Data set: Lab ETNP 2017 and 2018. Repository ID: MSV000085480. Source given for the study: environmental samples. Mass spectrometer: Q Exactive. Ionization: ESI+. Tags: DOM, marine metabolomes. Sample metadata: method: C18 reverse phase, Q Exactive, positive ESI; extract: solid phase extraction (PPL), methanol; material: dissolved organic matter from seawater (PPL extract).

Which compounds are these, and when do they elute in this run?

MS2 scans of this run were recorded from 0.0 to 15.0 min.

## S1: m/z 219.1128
{"data": [[160.0758,1.00,"C10H10NO+ (C2H5NO lost)"],[159.0918,0.72,"C10H11N2+ (C2H4O2 lost)"],[177.1023,0.43,"C10H13N2O+ (C2H2O lost)"],[219.1136,0.41,"C12H15N2O2+ (precursor)"],[201.1024,0.20,"C12H13N2O+ (H2O lost)"],[132.0809,0.05,"C9H10N+ (C3H5NO2 lost)"],[201.1384,0.05],[201.0666,0.04]]}
## S2: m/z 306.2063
{"data": [[306.2062,1.00,"C18H28NO3+ (precursor)"],[260.2009,0.18,"C17H26NO+ (CH2O2 lost)"],[288.1958,0.08,"C18H26NO2+ (H2O lost)"],[190.1220,0.02,"C12H16NO+"],[188.1432,0.02,"C13H18N+"],[288.1605,0.02],[162.1271,0.02,"C11H16N+"],[265.1541,0.02],[288.1261,0.01],[246.1303,0.01],[216.1386,0.01,"C14H18NO+ (C4H10O2 lost)"],[242.1894,0.01,"C17H24N+ (CH2O2 + H2O lost)"],[289.1208,0.01],[261.1236,0.01]]}
## S3: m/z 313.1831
{"data": [[313.1833,1.00,"C17H29O3S+ (precursor)"],[141.0367,0.41,"C7H9OS+"],[295.1727,0.40,"C17H27O2S+ (H2O lost)"],[157.0317,0.30,"C7H9O2S+"],[111.0262,0.29,"C6H7S+"],[97.0106,0.26,"C5H5S+"],[113.0418,0.22,"C6H9S+"],[159.0473,0.20,"C7H11O2S+"],[123.1167,0.18,"C9H15+"],[145.1011,0.17,"C11H13+"],[227.1099,0.16,"C12H19O2S+ (C5H10O lost)"],[131.0855,0.15,"C10H11+"],[81.0700,0.15,"C6H9+"],[95.0855,0.15,"C7H11+"]]}
## S4: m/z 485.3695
{"data": [[485.3697,1.00,"C25H49N4O5+ (precursor)"],[100.1120,0.37,"C6H14N+"],[210.1488,0.25,"C12H20NO2+"],[209.1648,0.15,"C12H21N2O+"],[259.2017,0.05,"C13H27N2O3+"],[182.1541,0.05,"C11H20NO+"],[227.1753,0.05,"C12H23N2O2+"],[467.3599,0.05,"C25H47N4O4+ (H2O lost)"],[453.3436,0.04,"C24H45N4O4+ (CH4O lost)"],[242.1751,0.03,"C13H24NO3+"],[111.0438,0.03,"C6H7O2+"],[128.0704,0.03,"C6H10NO2+"],[337.2131,0.02],[228.1595,0.02,"C12H22NO3+"]]}
## S5: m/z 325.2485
{"data": [[131.1179,1.00,"C6H15N2O+"],[114.0914,0.95,"C6H12NO+"],[325.2497,0.78,"C18H33N2O3+ (precursor)"],[257.1861,0.31,"C13H25N2O3+ (C5H8 lost)"],[127.0754,0.16,"C7H11O2+"],[199.1800,0.16,"C11H23N2O+"],[307.1618,0.15],[85.0648,0.12,"C5H9O+"],[275.1391,0.12],[109.0647,0.11,"C7H9O+"],[143.1179,0.09,"C7H15N2O+"],[308.1513,0.08],[307.1247,0.08],[206.1176,0.08]]}
## S6: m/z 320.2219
{"data": [[320.2217,1.00,"C19H30NO3+ (precursor)"],[278.2115,0.18,"C17H28NO2+ (C2H2O lost)"],[260.2008,0.16,"C17H26NO+ (C2H4O2 lost)"],[110.0964,0.07,"C7H12N+"],[242.1905,0.05,"C17H24N+ (C2H6O3 lost)"],[302.2103,0.05],[93.0698,0.04,"C7H9+"],[107.0854,0.03,"C8H11+"],[95.0854,0.03,"C7H11+"],[152.1070,0.03,"C9H14NO+"],[81.0700,0.03,"C6H9+"],[105.0699,0.02,"C8H9+"],[96.0806,0.02,"C6H10N+"],[136.1122,0.02,"C9H14N+"]]}
## S7: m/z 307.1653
{"data": [[307.1655,1.00,"C16H23N2O4+ (precursor)"],[289.1541,0.33,"C16H21N2O3+ (H2O lost)"],[275.1390,0.11,"C15H19N2O3+ (CH4O lost)"],[261.1582,0.06],[289.1169,0.06],[266.1371,0.05],[99.0441,0.04,"C5H7O2+"],[247.1074,0.04,"C13H15N2O3+ (C3H8O lost)"],[233.1286,0.04,"C13H17N2O2+ (C3H6O2 lost)"],[244.0970,0.04,"C14H14NO3+ (C2H9NO lost)"],[107.0856,0.04,"C8H11+"],[229.1329,0.04,"C14H17N2O+ (C2H6O3 lost)"],[191.0817,0.04,"C10H11N2O2+"],[201.1277,0.04,"C14H17O+"]]}
## S8: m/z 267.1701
{"data": [[267.1712,1.00,"C14H23N2O3+ (precursor)"],[204.1384,0.50,"C13H18NO+ (CH5NO2 lost)"],[249.1600,0.43,"C14H21N2O2+ (H2O lost)"],[250.1073,0.21],[138.0915,0.21,"C8H12NO+"],[250.1439,0.14,"C14H20NO3+ (NH3 lost)"],[208.1334,0.14,"C12H18NO2+ (C2H5NO lost)"],[222.1128,0.13,"C12H16NO3+ (C2H7N lost)"],[249.1237,0.11],[222.1483,0.10,"C13H20NO2+ (CH3NO lost)"],[205.1470,0.09,"C13H19NO+•"],[205.0852,0.08],[232.1334,0.08,"C14H18NO2+ (H2O + NH3 lost)"],[206.1175,0.07,"C12H16NO2+ (C2H7NO lost)"]]}
## S9: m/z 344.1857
{"data": [[344.1861,1.00,"C20H26NO4+ (precursor)"],[148.1120,0.73,"C10H14N+"],[243.1013,0.03],[312.1992,0.02]]}
## S10: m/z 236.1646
{"data": [[236.1645,1.00,"C14H22NO2+ (precursor)"],[218.1539,0.26,"C14H20NO+ (H2O lost)"],[114.0913,0.04,"C6H12NO+"],[190.1225,0.04,"C12H16NO+ (C2H6O lost)"],[218.1211,0.03],[105.0699,0.02,"C8H9+"],[152.1070,0.02,"C9H14NO+ (C5H8O lost)"],[96.0807,0.02,"C6H10N+"],[208.1694,0.01,"C13H22NO+ (CO lost)"],[119.0856,0.01,"C9H11+"],[194.1535,0.01,"C12H20NO+ (C2H2O lost)"],[176.1436,0.01,"C12H18N+ (C2H4O2 lost)"],[164.1071,0.01,"C10H14NO+ (C4H8O lost)"],[190.1589,0.01]]}
## S11: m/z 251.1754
{"data": [[251.1754,1.00,"C14H23N2O2+ (precursor)"],[233.1649,0.57,"C14H21N2O+ (H2O lost)"],[205.1700,0.13,"C13H21N2+ (CH2O2 lost)"],[234.1123,0.04],[191.1194,0.03],[206.1175,0.03,"C12H16NO2+ (C2H7N lost)"],[233.1281,0.02]]}
## S12: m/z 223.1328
{"data": [[223.1336,1.00,"C13H19O3+ (precursor)"],[205.1220,0.85,"C13H17O2+ (H2O lost)"],[95.0491,0.75,"C6H7O+"],[163.1116,0.72,"C11H15O+ (C2H4O2 lost)"],[109.0648,0.70,"C7H9O+"],[177.1270,0.35,"C12H17O+ (CH2O2 lost)"],[97.0648,0.31,"C6H9O+"],[159.1167,0.31,"C12H15+ (CH2O2 + H2O lost)"],[135.1166,0.26,"C10H15+ (C3H4O3 lost)"],[187.1116,0.26,"C13H15O+ (2 H2O lost)"],[163.0868,0.25],[145.1011,0.23,"C11H13+ (C2H6O3 lost)"],[123.0804,0.18,"C8H11O+"],[121.1011,0.16,"C9H13+"]]}
## S13: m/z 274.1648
{"data": [[211.1329,1.00,"C12H19O3+ (CH5NO2 lost)"],[153.0910,0.20,"C9H13O2+"],[169.1223,0.12,"C10H17O2+"],[111.0806,0.08,"C7H11O+"],[239.1278,0.07,"C13H19O4+ (H2O + NH3 lost)"],[233.1287,0.06],[193.1226,0.06,"C12H17O2+ (CH7NO3 lost)"],[83.0855,0.06,"C6H11+"],[179.1067,0.04]]}
## S14: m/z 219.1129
{"data": [[219.1131,1.00,"C12H15N2O2+ (precursor)"],[159.0917,0.10,"C10H11N2+ (C2H4O2 lost)"],[189.1387,0.04],[156.1101,0.04],[147.0551,0.02,"C8H7N2O+ (C4H8O lost)"],[174.0914,0.02,"C11H12NO+ (CH3NO lost)"],[185.0707,0.02,"C11H9N2O+ (CH6O lost)"],[160.0756,0.01,"C10H10NO+ (C2H5NO lost)"],[202.0864,0.01,"C12H12NO2+ (NH3 lost)"],[173.0961,0.01],[131.0858,0.01,"C10H11+ (C2H4N2O2 lost)"],[175.0870,0.01,"C10H11N2O+ (C2H4O lost)"],[155.1066,0.01],[145.1011,0.01,"C11H13+ (CH2N2O2 lost)"]]}
## S15: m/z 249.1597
{"data": [[249.1600,1.00,"C14H21N2O2+ (precursor)"],[231.1493,0.70,"C14H19N2O+ (H2O lost)"],[203.1548,0.07,"C13H19N2+ (CH2O2 lost)"],[204.1385,0.04,"C13H18NO+ (CH3NO lost)"],[216.1257,0.04],[204.1023,0.03,"C12H14NO2+ (C2H7N lost)"],[232.1314,0.03],[188.1305,0.03],[231.1124,0.03],[169.0428,0.02],[186.0903,0.02]]}
## S16: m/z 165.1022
{"data": [[147.0916,1.00,"C9H11N2+ (H2O lost)"],[124.0757,0.83,"C7H10NO+ (C2H3N lost)"],[165.1022,0.82,"C9H13N2O+ (precursor)"],[152.0706,0.64]]}
## S17: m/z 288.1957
{"data": [[288.1956,1.00,"C18H26NO2+ (precursor)"],[150.1278,0.26,"C10H16N+"],[212.1430,0.02,"C15H18N+ (C3H8O2 lost)"],[270.1849,0.02,"C18H24NO+ (H2O lost)"],[96.0809,0.01,"C6H10N+"],[252.1955,0.01],[256.1151,0.01],[253.1438,0.01]]}
## S18: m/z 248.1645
{"data": [[248.1647,1.00,"C15H22NO2+ (precursor)"],[162.0910,0.05,"C10H12NO+ (C5H10O lost)"],[180.1018,0.03,"C10H14NO2+ (C5H8 lost)"],[230.1169,0.03],[126.0914,0.03,"C7H12NO+"],[216.1026,0.02],[230.1541,0.02,"C15H20NO+ (H2O lost)"],[212.1760,0.01],[188.1063,0.01,"C12H14NO+ (C3H8O lost)"],[177.0652,0.01],[213.1115,0.01],[93.0697,0.01,"C7H9+"],[207.1148,0.01],[96.0445,0.01,"C5H6NO+"]]}

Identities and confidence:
S1 (219.1128): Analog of C5:0 Serotonin (CCCCC(=O)NCCc1c[nH]c2ccc(O)cc12); mass difference -42.0470, -C3H6. That gives C12H14N2O2 ([M+H]+). The scaffold is a hypothesis. RT 237 s.
S2 (306.2063): Ion C18H28NO3+, likely [M+H]+ of C18H27NO3; structure open. RT 232 s.
S3 (313.1831): Ion formula probably C17H29O3S+. Estimated probability 0.85. RT 270 s.
S4 (485.3695): Ion C25H49N4O5+, likely [M+H]+ of C25H48N4O5; structure open. Class: Carboxylic acids and derivatives. Estimated probability 0.99. RT 280 s.
S5 (325.2485): Ion formula C18H33N2O3+; adduct and structure open. RT 259 s.
S6 (320.2219): Ion formula C19H30NO3+; adduct and structure open. Estimated probability 1.00. RT 279 s.
S7 (307.1653): Ion formula C16H23N2O4+; adduct and structure open. RT 254 s.
S8 (267.1701): Ion formula C14H23N2O3+; adduct and structure open. RT 229 s.
S9 (344.1857): Ion formula probably C20H26NO4+. Estimated probability 0.83. RT 254 s.
S10 (236.1646): Ion formula C14H22NO2+; adduct and structure open. Estimated probability 1.00. RT 234 s.
S11 (251.1754): Ion C14H23N2O2+, likely [M+H]+ of C14H22N2O2; structure open. Estimated probability 0.97. RT 244 s.
S12 (223.1328): Ion formula C13H19O3+; adduct and structure open. Estimated probability 1.00. RT 226 s.
S13 (274.1648): Ion C13H24NO5+, likely [M+NH4]+ of C13H20O5; structure open. Estimated probability 0.97. RT 274 s.
S14 (219.1129): Ion formula C12H15N2O2+; adduct and structure open. Estimated probability 0.99. RT 262 s.
S15 (249.1597): Ion formula probably C14H21N2O2+. RT 244 s.
S16 (165.1022): Ion formula C9H13N2O+; adduct and structure open. Class: Pyridines and derivatives. RT 250 s.
S17 (288.1957): Ion formula C18H26NO2+; adduct and structure open. RT 264 s.
S18 (248.1645): Ion formula C15H22NO2+; adduct and structure open. Estimated probability 0.97. RT 261 s.
